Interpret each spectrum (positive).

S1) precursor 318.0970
{258.077  1000 C14H12NO4+ (C2H4O2 lost) | 318.097  423 C16H16NO6+ precursor | 272.129  298 | 300.089  293 C16H14NO5+ (H2O lost) | 86.097  286 | 300.125  244 | 272.093  161 C15H14NO4+ (CH2O2 lost) | 192.102  148 | 290.102  113 C15H16NO5+ (CO lost) | 193.086  109 | 132.102  108 | 137.060  103 C8H9O2+ | 273.077  94 C15H13O5+ (CH3NO lost) | 70.066  93 C4H8N+ | 254.083  88 C15H12NO3+ (CH2O2 + H2O lost) | 81.034  84 C5H5O+ | 258.110  84 | 282.077  82 C16H12NO4+ (2 H2O lost)}
-> Best ion formula, uncertain: C16H16NO6+. Confidence 0.56. Retention time: 9.5 min.

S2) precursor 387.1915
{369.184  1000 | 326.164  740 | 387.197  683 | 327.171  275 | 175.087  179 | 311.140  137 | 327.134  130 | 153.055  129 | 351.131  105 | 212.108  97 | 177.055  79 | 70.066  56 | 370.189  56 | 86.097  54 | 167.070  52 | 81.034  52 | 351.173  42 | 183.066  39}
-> No annotation. Retention time: 9.5 min.

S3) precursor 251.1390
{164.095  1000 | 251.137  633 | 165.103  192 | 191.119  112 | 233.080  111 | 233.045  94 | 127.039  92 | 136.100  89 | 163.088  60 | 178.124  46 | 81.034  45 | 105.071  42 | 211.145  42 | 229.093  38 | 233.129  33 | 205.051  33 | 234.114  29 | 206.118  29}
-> Unassigned. Retention time: 9.4 min.

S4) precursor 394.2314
{295.164  1000 C13H24N2NaO4+ (C5H9NO lost) | 394.233  703 C18H33N3NaO5+ precursor | 249.158  114 C12H22N2NaO2+ | 300.162  110 | 182.080  89 C7H13NNaO3+ | 86.097  84 C5H12N+ | 277.154  66 C13H22N2NaO3+ | 253.155  59 C13H21N2O3+ | 70.066  51 C4H8N+ | 154.086  49 C8H12NO2+ | 235.144  45 | 296.168  45 | 166.087  40 C9H12NO2+ | 72.082  36 | 376.117  29 | 133.077  27 | 81.034  25 | 267.066  24}
-> Likely formula C18H33N3O5 ([M+Na]+, ion C18H33N3NaO5+). Confidence 0.98. Retention time: 9.4 min.

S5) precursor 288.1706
{247.145  1000 C14H19N2O2+ (C2H3N lost) | 120.081  556 C8H10N+ | 219.150  368 C13H19N2O+ (C3H3NO lost) | 72.082  198 C4H10N+ | 174.128  194 C12H16N+ | 163.076  134 C10H11O2+ | 202.124  115 C13H16NO+ (C3H6N2O lost) | 248.148  87 | 81.034  68 C5H5O+ | 260.128  68 | 242.082  59 | 270.115  56 | 270.077  56 | 242.118  53 C15H16NO2+ (CH6N2 lost) | 86.097  49 C5H12N+ | 260.094  34 | 70.066  30 | 214.087  28}
-> Best ion formula, uncertain: C16H22N3O2+. Confidence 0.72. Retention time: 9.4 min.

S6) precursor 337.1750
{178.087  1000 C10H12NO2+ | 144.103  308 C7H14NO2+ | 120.081  211 C8H10N+ | 166.086  152 C9H12NO2+ | 247.087  110 | 162.091  107 C10H12NO+ | 249.124  107 C13H17N2O3+ (C4H8O2 lost) | 132.081  97 C9H10N+ | 305.083  91 | 86.097  82 C5H12N+ | 192.103  80 C11H14NO2+ | 319.164  78 | 72.082  74 C4H10N+ | 81.034  62 C5H5O+ | 291.137  56 | 319.132  55 | 70.066  50 C4H8N+ | 95.050  45 C6H7O+}
-> Likely formula C17H24N2O5 ([M+H]+, ion C17H25N2O5+). Confidence 0.98. Retention time: 9.4 min.

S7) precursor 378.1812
{158.097  1000 C11H12N+ | 175.088  202 C10H11N2O+ | 185.108  179 C12H13N2+ | 170.097  116 C12H12N+ | 168.082  97 C12H10N+ | 196.076  80 C13H10NO+ | 86.097  79 C5H12N+ | 184.077  76 C12H10NO+ | 319.167  60 | 120.081  60 C8H10N+ | 144.081  52 C10H10N+ | 166.087  51 C9H12NO2+ | 221.093  45 C11H13N2O3+ | 156.081  45 C11H10N+ | 70.066  43 C4H8N+ | 187.124  42 C12H15N2+ | 265.116  41 | 361.153  35}
-> Likely formula C22H23N3O3 ([M+H]+, ion C22H24N3O3+). Confidence 0.99. Retention time: 9.4 min.

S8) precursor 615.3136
{263.140  1000 C14H19N2O3+ | 70.066  782 C4H8N+ | 101.072  263 C4H9N2O+ | 86.097  162 C5H12N+ | 197.129  110 C10H17N2O2+ | 84.045  99 C4H6NO+ | 120.082  90 C8H10N+ | 225.123  85 | 166.087  66 C9H12NO2+ | 353.182  61 | 242.150  42 | 240.098  38 | 181.098  38 | 72.082  37 | 245.114  33 | 81.034  32 | 217.136  26 | 129.067  25}
-> Likely formula C30H42N6O8 ([M+H]+, ion C30H43N6O8+). Confidence 0.97. Retention time: 9.3 min.

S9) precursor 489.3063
{70.066  1000 C4H8N+ | 263.140  795 C14H19N2O3+ | 86.097  329 C5H12N+ | 261.043  183 | 199.181  139 C11H23N2O+ | 392.216  124 | 116.071  96 C5H10NO2+ | 424.680  91 | 72.081  83 C4H10N+ | 120.081  81 C8H10N+ | 81.034  75 C5H5O+ | 217.135  68 C13H17N2O+ | 137.060  67 C8H9O2+ | 243.032  57 | 346.212  57 | 471.152  55 | 245.113  55 | 319.073  55}
-> Likely formula C26H40N4O5 ([M+H]+, ion C26H41N4O5+). Likely class: Polypeptides. Confidence 0.94. Retention time: 9.4 min.
Structure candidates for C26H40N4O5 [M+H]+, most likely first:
  CCC(C)C(NC(=O)C(N)CC(C)C)C(=O)N1CCCC1C(=O)NC(Cc1ccccc1)C(=O)O (in silico), p=0.07
  CC(C)CC(N)C(=O)NC(CC(C)C)C(=O)N1CCCC1C(=O)NC(Cc1ccccc1)C(=O)O (in silico), p=0.05
  CCC(C)C(N)C(=O)NC(C(=O)N1CCCC1C(=O)NC(Cc1ccccc1)C(=O)O)C(C)CC (in silico), p=0.04
  CCC(C)C(N)C(=O)NC(CC(C)C)C(=O)N1CCCC1C(=O)NC(Cc1ccccc1)C(=O)O (in silico), p=0.03
  something else, p=0.81

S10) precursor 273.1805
{86.097  1000 C5H12N+ | 160.134  327 C8H18NO2+ | 132.102  180 C6H14NO2+ | 114.092  80 C6H12NO+ | 108.045  43 C6H6NO+ | 255.103  37 | 246.114  33 | 69.071  32 | 199.181  29 | 250.095  28 | 147.092  23 | 228.103  23 | 87.100  21 | 256.098  20 | 213.055  14 | 81.034  13 | 251.089  12 | 232.097  11}
-> Likely formula C13H24N2O4 ([M+H]+, ion C13H25N2O4+). Likely class: Carboxylic acids and derivatives. Confidence 0.96. Retention time: 9.4 min.

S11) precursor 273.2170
{86.097  1000 C5H12N+ | 160.134  324 C8H18NO2+ | 132.102  185 C6H14NO2+ | 114.092  74 C6H12NO+ | 108.045  39 | 69.071  37 | 255.101  36 | 246.114  34 | 250.095  24 | 199.181  24 | 147.092  23 | 228.103  22 | 256.099  19 | 87.100  17 | 81.034  13 | 227.069  12 | 213.056  12 | 232.098  11}
-> Likely formula C14H28N2O3 ([M+H]+, ion C14H29N2O3+). Confidence 0.99. Retention time: 9.4 min.

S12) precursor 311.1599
{166.123  1000 C10H16NO+ | 168.103  861 C9H14NO2+ | 109.029  400 C6H5O2+ | 86.097  391 C5H12N+ | 152.107  304 C9H14NO+ | 70.066  222 C4H8N+ | 72.082  220 C4H10N+ | 181.134  209 C10H17N2O+ | 197.079  194 | 265.156  184 C14H21N2O3+ (CH2O2 lost) | 195.113  173 C10H15N2O2+ | 81.034  164 C5H5O+ | 267.172  161 C14H23N2O3+ (CO2 lost) | 69.071  157 C5H9+ | 98.061  154 C5H8NO+ | 270.118  150 | 136.048  139 | 177.103  139 C10H13N2O+}
-> Likely formula C15H22N2O5 ([M+H]+, ion C15H23N2O5+). Confidence 0.70. Retention time: 9.4 min.

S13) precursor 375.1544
{177.055  1000 C10H9O3+ | 147.092  244 C9H11N2+ | 200.107  122 C13H14NO+ | 148.076  117 C9H10NO+ | 181.097  114 C9H13N2O2+ | 86.097  112 C5H12N+ | 72.082  109 C4H10N+ | 230.118  108 C14H16NO2+ | 70.066  99 C4H8N+ | 353.129  97 | 145.029  93 C9H5O2+ | 357.230  74 | 216.103  66 C13H14NO2+ | 156.066  60 C7H10NO3+ | 329.151  53 C18H21N2O4+ (CH2O2 lost) | 120.081  52 C8H10N+ | 182.081  52 C9H12NO3+ | 216.125  51 C10H18NO4+}
-> Likely formula C19H22N2O6 ([M+H]+, ion C19H23N2O6+). Confidence 0.85. Retention time: 9.4 min.

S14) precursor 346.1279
{154.087  1000 C8H12NO2+ | 346.132  222 C18H20NO6+ precursor | 72.082  148 C4H10N+ | 328.119  146 C18H18NO5+ (H2O lost) | 186.113  119 | 215.071  118 C13H11O3+ | 86.097  109 C5H12N+ | 120.081  98 C8H10N+ | 163.040  79 C9H7O3+ | 301.157  72 | 215.119  69 | 300.089  67 C16H14NO5+ (C2H6O lost) | 300.126  67 C17H18NO4+ (CH2O2 lost) | 187.117  64 | 164.043  45 | 81.034  41 C5H5O+ | 183.114  39 | 282.115  39}
-> Likely formula C18H19NO6 ([M+H]+, ion C18H20NO6+). Confidence 0.83. Retention time: 9.3 min.
Structure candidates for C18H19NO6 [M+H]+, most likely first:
  O=C(O)C(Cc1ccccc1)NC(Cc1ccc(O)c(O)c1)C(=O)O, p=0.27
  something else, p=0.73

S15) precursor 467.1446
{317.093  1000 C19H13N2O3+ | 335.104  667 C19H15N2O4+ | 289.098  401 C18H13N2O2+ | 431.166  201 | 449.130  190 | 70.066  168 C4H8N+ | 467.151  155 C24H23N2O8+ precursor | 86.097  132 C5H12N+ | 229.134  113 C14H17N2O+ | 140.071  104 C7H10NO2+ | 72.082  103 C4H10N+ | 299.083  83 C19H11N2O2+ | 239.139  82 | 255.114  78 C15H15N2O2+ | 245.130  75 C14H17N2O2+ | 211.146  68 | 116.071  67 C5H10NO2+ | 389.158  61}
-> Precursor ion composition C24H23N2O8+; no structure assigned. Retention time: 9.2 min.

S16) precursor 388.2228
{144.102  1000 C7H14NO2+ | 86.097  955 C5H12N+ | 70.066  804 C4H8N+ | 217.134  407 C13H17N2O+ | 126.055  318 C6H8NO2+ | 116.071  283 C5H10NO2+ | 245.129  197 C14H17N2O2+ | 291.172  186 C16H23N2O3+ (C5H7NO lost) | 98.061  137 C5H8NO+ | 120.081  106 C8H10N+ | 370.131  102 | 342.135  81 | 177.055  76 C10H9O3+ | 194.118  64 C11H16NO2+ | 132.102  57 C6H14NO2+ | 241.155  53 C12H21N2O3+ | 136.076  52 C8H10NO+ | 81.034  49 C5H5O+}
-> Likely formula C21H29N3O4 ([M+H]+, ion C21H30N3O4+). Confidence 0.96. Retention time: 9.2 min.

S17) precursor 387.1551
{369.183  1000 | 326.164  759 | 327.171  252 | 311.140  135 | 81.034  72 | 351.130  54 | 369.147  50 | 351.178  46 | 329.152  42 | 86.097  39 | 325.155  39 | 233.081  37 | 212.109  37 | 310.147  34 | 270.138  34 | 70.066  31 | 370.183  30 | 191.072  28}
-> Not annotated. Retention time: 9.5 min.

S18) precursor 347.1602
{301.109  1000 C17H17O5+ (CH6N2 lost) | 206.118  723 C12H16NO2+ | 137.060  379 C8H9O2+ | 154.087  339 C8H12NO2+ | 325.135  261 | 86.097  255 C5H12N+ | 299.093  211 | 81.034  162 C5H5O+ | 302.108  126 | 286.085  117 C16H14O5+• | 120.081  116 C8H10N+ | 181.098  113 C9H13N2O2+ | 297.075  101 | 241.156  100 | 70.066  100 C4H8N+ | 329.150  97 | 319.202  96 | 303.112  95}
-> Ion formula C18H23N2O5+; adduct and structure open. Confidence 1.00. Retention time: 9.5 min.

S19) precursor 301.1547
{301.157  1000 C17H21N2O3+ precursor | 154.087  583 C8H12NO2+ | 238.147  252 C16H18N2+• | 192.139  176 C12H18NO+ | 253.099  173 C15H13N2O2+ (C2H8O lost) | 283.073  116 | 204.043  113 | 70.066  100 C4H8N+ | 84.082  97 C5H10N+ | 120.082  96 C8H10N+ | 283.146  95 C17H19N2O2+ (H2O lost) | 86.097  93 C5H12N+ | 255.172  86 | 256.099  80 C15H14NO3+ (C2H7N lost) | 193.147  79 | 284.094  74 | 154.123  70 C9H16NO+ | 255.112  67}
-> Ion formula C17H21N2O3+; adduct and structure open. Confidence 0.99. Retention time: 9.2 min.

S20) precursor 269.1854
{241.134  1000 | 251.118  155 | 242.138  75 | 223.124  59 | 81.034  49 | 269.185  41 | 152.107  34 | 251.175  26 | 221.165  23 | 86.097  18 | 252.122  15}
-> Unassigned. Retention time: 9.4 min.

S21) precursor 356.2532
{169.134  1000 C9H17N2O+ | 70.066  753 C4H8N+ | 86.097  521 C5H12N+ | 286.108  387 | 197.129  373 C10H17N2O2+ | 328.226  197 C16H30N3O4+ (C2H4 lost) | 125.024  195 C6H5O3+ | 198.113  176 C10H16NO3+ | 194.118  157 C11H16NO2+ | 160.134  152 C8H18NO2+ | 292.118  144 | 72.081  142 C4H10N+ | 310.108  139 | 116.071  117 C5H10NO2+ | 268.098  115 | 136.062  112 | 81.034  111 C5H5O+ | 98.060  110 C5H8NO+}
-> Likely formula C18H33N3O4 ([M+H]+, ion C18H34N3O4+). Confidence 0.96. Retention time: 9.5 min.

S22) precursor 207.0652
{207.066  1000 C11H11O4+ precursor | 189.055  879 C11H9O3+ (H2O lost) | 161.060  318 C10H9O2+ (CH2O2 lost) | 85.029  142 C4H5O2+ | 109.029  115 C6H5O2+ (C5H6O2 lost) | 125.024  93 C6H5O3+ (C5H6O lost) | 123.117  56 | 84.960  44 | 175.040  39 C10H7O3+ (CH4O lost) | 162.054  28 | 147.092  26 | 190.058  23 | 147.045  22 | 81.034  17 | 125.987  17 | 119.050  15 | 162.092  14 | 69.034  11}
-> Ion formula C11H11O4+; adduct and structure open. Confidence 0.99. Retention time: 9.5 min.

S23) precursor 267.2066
{142.123  1000 C8H16NO+ | 267.208  734 C15H27N2O2+ precursor | 70.066  145 C4H8N+ | 166.123  96 C10H16NO+ | 239.176  81 C13H23N2O2+ (C2H4 lost) | 154.087  56 C8H12NO2+ | 97.066  43 C6H9O+ | 143.127  35 | 194.118  32 | 245.070  32 | 177.103  30 | 195.113  28 | 249.161  27 | 171.114  21 | 86.097  20 | 179.119  19 | 69.070  19 | 137.024  18}
-> Ion formula C15H27N2O2+; adduct and structure open. Confidence 0.98. Retention time: 9.3 min.

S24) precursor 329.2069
{86.097  1000 C5H12N+ | 72.082  393 C4H10N+ | 228.086  354 | 184.134  348 C10H18NO2+ | 201.056  197 | 311.134  147 | 244.118  130 C11H18NO5+ (C5H11N lost) | 186.092  119 | 99.045  117 C5H7O2+ | 200.091  108 | 190.124  101 | 95.013  99 C5H3O2+ | 166.123  99 C10H16NO+ | 154.087  90 C8H12NO2+ | 81.034  88 C5H5O+ | 227.083  74 | 70.066  73 C4H8N+ | 113.060  71 C6H9O2+}
-> Likely formula C16H28N2O5 ([M+H]+, ion C16H29N2O5+). Confidence 0.94. Retention time: 9.3 min.

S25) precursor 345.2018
{186.113  1000 C9H16NO3+ | 163.040  757 C9H7O3+ | 72.082  746 C4H10N+ | 183.113  412 C9H15N2O2+ | 86.097  402 C5H12N+ | 165.103  263 C9H13N2O+ | 168.102  183 C9H14NO2+ | 299.211  163 | 257.041  131 | 132.103  110 C6H14NO2+ | 299.103  105 | 219.113  97 | 327.206  95 | 313.107  93 | 255.112  91 | 327.099  87 | 137.060  85 C8H9O2+ | 215.071  78}
-> Likely formula C16H28N2O6 ([M+H]+, ion C16H29N2O6+). Likely class: Carboxylic acids and derivatives. Confidence 0.95. Retention time: 9.3 min.

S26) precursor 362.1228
{88.040  1000 C3H6NO2+ | 144.102  861 C7H14NO2+ | 344.156  299 | 81.034  185 C5H5O+ | 344.113  181 | 316.120  177 C17H18NO5+ (CH2O2 lost) | 70.066  158 C4H8N+ | 246.113  155 C14H16NO3+ | 86.097  155 C5H12N+ | 124.040  153 C6H6NO2+ | 178.086  112 C10H12NO2+ | 267.179  105 | 218.118  99 C13H16NO2+ | 203.111  99 | 72.081  97 C4H10N+ | 298.110  94 C17H16NO4+ (CH2O2 + H2O lost) | 120.081  91 C8H10N+ | 344.201  91}
-> Level 4: C18H19NO7 | [M+H]+. Retention time: 9.3 min.

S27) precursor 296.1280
{296.131  1000 C18H18NO3+ precursor | 268.098  440 C16H14NO3+ (C2H4 lost) | 135.045  241 C8H7O2+ | 143.086  206 C11H11+ | 136.076  169 C8H10NO+ | 250.109  162 | 109.029  152 C6H5O2+ | 124.040  140 C6H6NO2+ | 268.133  136 C17H18NO2+ (CO lost) | 250.145  118 | 165.103  116 | 86.097  109 | 171.081  104 C12H11O+ | 172.089  103 C12H12O+• | 196.076  80 C13H10NO+ | 278.117  76 | 207.113  73 | 200.108  71 C13H14NO+ (C5H4O2 lost)}
-> Best ion formula, uncertain: C18H18NO3+. Confidence 0.82. Retention time: 9.3 min.

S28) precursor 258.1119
{258.113  1000 C15H16NO3+ precursor | 230.118  176 C14H16NO2+ (CO lost) | 240.102  165 | 86.097  134 | 105.071  132 C8H9+ | 212.129  132 | 143.058  83 | 126.055  74 C6H8NO2+ | 81.034  67 C5H5O+ | 108.045  66 C6H6NO+ | 216.103  65 C13H14NO2+ (C2H2O lost) | 240.066  59 | 230.083  57 C13H12NO3+ (C2H4 lost) | 212.107  56 C14H14NO+ (CH2O2 lost) | 150.056  55 C8H8NO2+ | 212.072  50 C13H10NO2+ (C2H6O lost) | 109.029  48 C6H5O2+ | 70.066  46 C4H8N+}
-> Ion formula C15H16NO3+; adduct and structure open. Confidence 1.00. Retention time: 9.3 min.

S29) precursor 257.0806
{81.034  1000 C5H5O+ | 229.087  587 C14H13O3+ (CO lost) | 169.065  356 C12H9O+ (C3H4O3 lost) | 229.062  235 | 197.061  194 C13H9O2+ (C2H4O2 lost) | 257.084  169 C15H13O4+ precursor | 198.092  136 | 225.056  121 C14H9O3+ (CH4O lost) | 144.102  98 | 245.070  83 | 201.091  72 C13H13O2+ (C2O2 lost) | 86.097  67 | 227.057  58 | 141.070  58 C11H9+ | 187.075  55 C12H11O2+ (C3H2O2 lost) | 230.086  50 | 212.129  39 | 239.047  39}
-> Ion formula C15H13O4+; adduct and structure open. Confidence 1.00. Retention time: 9.4 min.

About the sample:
Source given for the study: cereal vinegar sediment (food)
Mass spectrometer: Q Exactive HF-X
Preparation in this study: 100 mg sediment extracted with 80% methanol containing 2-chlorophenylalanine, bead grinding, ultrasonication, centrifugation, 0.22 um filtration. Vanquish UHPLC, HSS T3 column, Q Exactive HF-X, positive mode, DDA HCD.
This injection: method: positive mode, HSS T3, Q Exactive HF-X; material: cereal vinegar sediment; extract: 80% methanol
Title: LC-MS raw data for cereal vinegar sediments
